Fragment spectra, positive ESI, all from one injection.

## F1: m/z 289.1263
intense (above 50% of base peak): 289.126 [C11H22NaO7+ precursor]
faint (below 10%): 95.013 [C5H3O2+],127.039 [C6H7O3+]
Best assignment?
C11H22NaO7+; most likely C11H22O7 as [M+Na]+. No structure assigned. Likely class: Fatty Acyls. Another ion of the same compound would help confirm this. Eluted at 277 s. Energy setting: 30.

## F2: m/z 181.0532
intense (above 50% of base peak): 69.034 [C4H5O+]
moderate (10-50%): 99.055,133.032 [C5H9O2S+],163.042 [C6H11O3S+]
faint (below 10%): 55.018 [C3H3O+],61.029 [C2H5O2+],65.006 [CH5OS+],71.049 [C4H7O+],75.026 [C3H7S+],81.034 [C5H5O+],87.026 [C4H7S+],93.070,99.044 [C5H7O2+],115.021 [C5H7OS+],121.065,135.080,149.060,181.054 [C6H13O4S+ precursor]
What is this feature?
C6H13O4S+; most likely C6H12O4S as [M+H]+. No structure assigned. Eluted at 277 s. Energy setting: 30.
Candidates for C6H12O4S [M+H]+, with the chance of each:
- C[S+]([O-])C=CC(O)C(O)CO (in silico) 7%
- 5-(hydroxymethyl)-3-methylsulfanyloxolane-2,4-diol, CSC1C(O)OC(CO)C1O 4%
- 2-(hydroxymethyl)-4-methylsulfanyloxolane-3,4-diol, CSC1(O)COC(CO)C1O 3%
- none of these 86%

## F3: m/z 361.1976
intense (above 50% of base peak): 100.112 [C6H14N+],199.144 [C10H19N2O2+]
moderate (10-50%): 99.055 [C4H7N2O+],100.039 [C4H6NO2+]
faint (below 10%): 71.061,83.086 [C6H11+],85.028,181.134
What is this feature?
C16H29N2O7+; most likely C16H28N2O7 as [M+H]+. No structure assigned. Eluted at 278 s. Energy setting: 30.

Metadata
Organism: Arabidopsis thaliana
Acquired on: Thermo Q Exactive HF hybrid Orbitrap
Method: HILIC amide, positive mode
Material: plant tissue
Study: Arabidopsis Nit1 knockout metabolomics
